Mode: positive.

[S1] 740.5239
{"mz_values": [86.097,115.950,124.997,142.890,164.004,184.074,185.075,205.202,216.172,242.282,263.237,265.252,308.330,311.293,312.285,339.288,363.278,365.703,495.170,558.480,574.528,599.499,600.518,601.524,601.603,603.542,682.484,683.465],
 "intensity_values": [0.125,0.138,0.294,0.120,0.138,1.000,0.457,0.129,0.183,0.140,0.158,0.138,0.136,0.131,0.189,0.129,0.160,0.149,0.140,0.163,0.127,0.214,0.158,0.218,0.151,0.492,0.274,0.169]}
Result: Ion formula probably C41H75NO8P+. Class: Glycerophospholipids. Estimated probability 0.89. RT = 573 s.
Peaks:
- 683.465: C38H68O8P+ (loss of C3H7N)
- 682.484: C38H69NO7P+ (loss of C3H6O)
- 599.499: C39H67O4+
- 339.288: C21H39O3+
- 311.293: C20H39O2+
- 308.330: C21H42N+
- 265.252: C18H33O+
- 263.237: C18H31O+
- 242.282: C16H36N+
- 86.097: C5H12N+

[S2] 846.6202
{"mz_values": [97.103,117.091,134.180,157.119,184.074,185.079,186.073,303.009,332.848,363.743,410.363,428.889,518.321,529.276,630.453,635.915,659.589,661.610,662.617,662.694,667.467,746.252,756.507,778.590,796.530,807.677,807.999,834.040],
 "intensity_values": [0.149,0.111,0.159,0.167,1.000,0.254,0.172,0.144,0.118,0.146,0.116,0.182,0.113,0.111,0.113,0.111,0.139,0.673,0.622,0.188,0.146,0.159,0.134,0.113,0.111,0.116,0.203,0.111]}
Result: PS 40:1, C46H88NO10P, [M+H]+; phosphatidylserine by its class-specific fragments. Sum composition; the individual chains are not resolved. RT = 424 s.
Peaks:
- 778.590: C42H85NO9P+ (loss of C4H4O)
- 662.617: C39H85NO4P+
- 661.610: C43H81O4+
- 518.321: C26H49NO7P+
- 410.363: C25H48NO3+
- 117.091: C6H13O2+

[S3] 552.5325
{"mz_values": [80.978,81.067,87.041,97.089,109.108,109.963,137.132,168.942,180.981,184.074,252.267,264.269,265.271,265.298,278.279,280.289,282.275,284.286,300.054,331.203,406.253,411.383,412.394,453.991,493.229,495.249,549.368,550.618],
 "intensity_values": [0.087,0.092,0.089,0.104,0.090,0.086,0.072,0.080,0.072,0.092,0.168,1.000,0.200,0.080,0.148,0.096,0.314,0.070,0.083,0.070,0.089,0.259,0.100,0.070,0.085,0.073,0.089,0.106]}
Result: Head-group and chain ions give ceramide: Cer 18:1;O2/17:0, C35H69NO3, [M+H]+. RT = 555 s.
Peaks:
- 411.383: C26H51O3+
- 264.269: C18H34N+
- 252.267: C17H34N+
- 137.132: C10H17+

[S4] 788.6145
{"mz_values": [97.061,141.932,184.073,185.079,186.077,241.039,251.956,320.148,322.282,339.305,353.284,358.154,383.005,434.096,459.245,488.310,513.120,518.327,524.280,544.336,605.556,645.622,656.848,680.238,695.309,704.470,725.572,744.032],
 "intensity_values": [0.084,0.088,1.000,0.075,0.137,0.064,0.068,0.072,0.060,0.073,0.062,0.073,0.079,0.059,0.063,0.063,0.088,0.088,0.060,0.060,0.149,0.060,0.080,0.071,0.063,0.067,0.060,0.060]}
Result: Fragments are those of a phosphatidylcholine. Mass fits PC 36:1, C44H86NO8P, as [M+H]+. RT = 406 s.
Peaks:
- 605.556: C36H78O4P+
- 518.327: C26H49NO7P+
- 488.310: C25H47NO6P+
- 353.284: C25H37O+
- 339.305: C25H39+

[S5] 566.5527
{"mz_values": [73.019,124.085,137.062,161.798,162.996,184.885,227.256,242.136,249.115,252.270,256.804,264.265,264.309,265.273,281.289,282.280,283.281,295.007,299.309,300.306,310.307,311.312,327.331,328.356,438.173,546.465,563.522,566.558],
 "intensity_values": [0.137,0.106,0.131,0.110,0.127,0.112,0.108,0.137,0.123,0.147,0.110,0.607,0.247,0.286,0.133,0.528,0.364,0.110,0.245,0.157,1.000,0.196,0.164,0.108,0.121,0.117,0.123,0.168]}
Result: Head-group and chain ions give ceramide: Cer 18:1;O2/18:0, C36H71NO3, [M+H]+. Double-bond positions are not determined. RT = 693 s.
Peaks:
- 328.356: C21H46NO+
- 310.307: C20H40NO+
- 282.280: C18H36NO+
- 252.270: C17H34N+

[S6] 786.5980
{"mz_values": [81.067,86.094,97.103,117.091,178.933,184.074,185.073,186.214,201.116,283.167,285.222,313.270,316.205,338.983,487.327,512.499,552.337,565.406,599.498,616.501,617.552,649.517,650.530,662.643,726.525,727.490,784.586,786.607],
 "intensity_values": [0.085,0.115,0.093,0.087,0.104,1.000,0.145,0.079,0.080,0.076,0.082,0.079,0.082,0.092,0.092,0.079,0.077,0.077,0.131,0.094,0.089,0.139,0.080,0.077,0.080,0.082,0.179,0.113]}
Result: PC 36:2, C44H84NO8P, [M+H]+; phosphatidylcholine by its class-specific fragments. RT = 664 s.
Peaks:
- 786.607: C44H85NO8P+ (precursor)
- 662.643: C43H84NO3+
- 617.552: C40H73O4+
- 616.501: C35H71NO5P+
- 512.499: C32H66NO3+
- 313.270: C19H37O3+
- 285.222: C20H29O+
- 117.091: C6H13O2+

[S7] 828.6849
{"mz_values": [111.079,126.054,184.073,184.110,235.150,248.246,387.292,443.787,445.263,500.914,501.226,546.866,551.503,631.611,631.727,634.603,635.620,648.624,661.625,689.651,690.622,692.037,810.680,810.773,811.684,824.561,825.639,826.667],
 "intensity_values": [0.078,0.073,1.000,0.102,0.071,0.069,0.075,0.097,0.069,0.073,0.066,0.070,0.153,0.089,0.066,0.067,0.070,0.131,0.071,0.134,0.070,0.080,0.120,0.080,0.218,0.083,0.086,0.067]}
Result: ether phosphatidylcholine; PC O-40:2; C48H94NO7P; [M+H]+. RT = 465 s.
Peaks:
- 689.651: C42H90O4P+
- 551.503: C35H67O4+
- 184.110: C6H19NO3P+
- 126.054: C6H8NO2+
- 111.079: C7H11O+

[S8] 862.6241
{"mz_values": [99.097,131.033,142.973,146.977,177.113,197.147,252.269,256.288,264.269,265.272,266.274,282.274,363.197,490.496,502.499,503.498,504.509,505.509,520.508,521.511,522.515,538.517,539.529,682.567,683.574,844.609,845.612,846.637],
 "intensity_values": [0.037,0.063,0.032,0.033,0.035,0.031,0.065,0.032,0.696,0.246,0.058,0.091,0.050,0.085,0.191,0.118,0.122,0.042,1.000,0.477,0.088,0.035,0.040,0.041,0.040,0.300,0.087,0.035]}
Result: [M+H]+ of Hex2Cer 18:1;O2/16:0, C46H87NO13; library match, given at the level the spectrum supports. Belongs to dihexosylceramide. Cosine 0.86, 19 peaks. RT = 625 s.
Peaks:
- 538.517: C34H68NO3+
- 520.508: C34H66NO2+
- 504.509: C34H66NO+
- 502.499: C34H64NO+
- 490.496: C33H64NO+
- 264.269: C18H34N+
- 252.269: C17H34N+

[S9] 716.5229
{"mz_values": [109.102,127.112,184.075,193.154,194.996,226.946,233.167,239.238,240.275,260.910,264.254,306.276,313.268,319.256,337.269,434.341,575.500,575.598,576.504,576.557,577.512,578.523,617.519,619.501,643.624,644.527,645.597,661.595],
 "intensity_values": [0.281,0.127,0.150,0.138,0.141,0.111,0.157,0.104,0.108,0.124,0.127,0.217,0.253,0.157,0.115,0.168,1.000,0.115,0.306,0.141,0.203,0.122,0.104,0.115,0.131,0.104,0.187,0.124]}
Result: The ion is C39H75NO8P+. Class: Glycerophospholipids. Estimated probability 0.99. RT = 786 s.
Peaks:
- 619.501: C35H72O6P+ (loss of C4H3NO2)
- 575.500: C37H67O4+
- 434.341: C23H49NO4P+
- 306.276: C20H36NO+
- 239.238: C16H31O+
- 127.112: C8H15O+
- 109.102: C8H13+

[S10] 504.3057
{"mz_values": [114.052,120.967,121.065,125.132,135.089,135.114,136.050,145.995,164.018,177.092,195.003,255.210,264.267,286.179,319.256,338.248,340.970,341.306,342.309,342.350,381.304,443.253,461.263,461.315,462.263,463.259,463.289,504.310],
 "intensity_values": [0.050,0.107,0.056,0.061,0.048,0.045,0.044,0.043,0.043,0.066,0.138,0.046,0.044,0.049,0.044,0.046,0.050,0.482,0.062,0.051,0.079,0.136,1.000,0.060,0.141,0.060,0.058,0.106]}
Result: C23H48NO7P, [M+Na]+: LPE 18:0 or an isomer (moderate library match). Compound class: lysophosphatidylethanolamine. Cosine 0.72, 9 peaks. RT = 442 s.
Peaks:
- 504.310: C23H48NNaO7P+ (precursor)
- 461.263: C21H43NaO7P+ (loss of C2H5N)
- 443.253: C21H41NaO6P+ (loss of C2H7NO)
- 341.306: C21H41O3+
- 195.003: C3H9NaO6P+
- 120.967: C2H2O4P+

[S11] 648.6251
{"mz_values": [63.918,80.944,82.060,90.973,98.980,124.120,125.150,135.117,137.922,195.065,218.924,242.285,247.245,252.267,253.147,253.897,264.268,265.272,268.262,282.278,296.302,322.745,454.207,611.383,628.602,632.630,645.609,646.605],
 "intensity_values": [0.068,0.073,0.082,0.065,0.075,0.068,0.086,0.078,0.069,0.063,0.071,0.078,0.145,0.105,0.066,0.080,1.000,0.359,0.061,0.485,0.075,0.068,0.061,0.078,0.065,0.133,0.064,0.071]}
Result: [M+H]+ of Cer 18:1;O2/24:1, C42H81NO3 (rule-based lipid annotation). RT = 768 s.
Peaks:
- 282.278: C18H36NO+
- 268.262: C17H34NO+
- 264.268: C18H34N+
- 252.267: C17H34N+
- 242.285: C16H36N+
- 135.117: C10H15+

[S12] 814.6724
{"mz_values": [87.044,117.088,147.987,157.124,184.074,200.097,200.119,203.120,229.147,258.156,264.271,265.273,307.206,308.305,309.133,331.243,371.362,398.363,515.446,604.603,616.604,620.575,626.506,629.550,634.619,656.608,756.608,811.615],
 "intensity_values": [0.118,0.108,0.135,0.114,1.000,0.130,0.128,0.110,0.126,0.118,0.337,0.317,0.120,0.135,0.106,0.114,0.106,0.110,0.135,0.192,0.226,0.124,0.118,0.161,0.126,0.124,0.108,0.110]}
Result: Level 4: C47H93NO7P+. RT = 653 s.
Peaks:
- 656.608: C40H83NO3P+
- 626.506: C33H73NO7P+
- 620.575: C36H79NO4P+
- 616.604: C41H78NO2+
- 604.603: C40H78NO2+
- 398.363: C24H48NO3+
- 331.243: C25H31+
- 307.206: C22H27O+
- 87.044: C4H7O2+

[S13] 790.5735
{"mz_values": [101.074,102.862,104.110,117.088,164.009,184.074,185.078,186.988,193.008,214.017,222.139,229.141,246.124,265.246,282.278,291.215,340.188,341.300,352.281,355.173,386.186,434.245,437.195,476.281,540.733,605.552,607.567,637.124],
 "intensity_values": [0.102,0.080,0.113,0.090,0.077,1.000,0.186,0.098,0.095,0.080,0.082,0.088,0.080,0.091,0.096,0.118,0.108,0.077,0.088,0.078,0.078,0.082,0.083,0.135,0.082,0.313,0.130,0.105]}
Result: ether phosphatidylcholine; PC O-38:7; C46H80NO7P; [M+H]+. Sum composition; the individual chains are not resolved. RT = 396 s.
Peaks:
- 607.567: C39H75O4+
- 605.552: C39H73O4+
- 352.281: C21H38NO3+
- 282.278: C18H36NO+
- 246.124: C11H21NO3P+
- 229.141: C12H21O4+
- 164.009: C4H7NO4P+

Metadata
Source given for the study: Homo sapiens
Mass spectrometer: maXis
Preparation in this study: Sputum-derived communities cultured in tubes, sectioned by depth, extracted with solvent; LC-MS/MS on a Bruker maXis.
Material: sputum culture section
Treatment: tobramycin
Data set: 3D WinCF Tubes
Keywords: cystic fibrosis
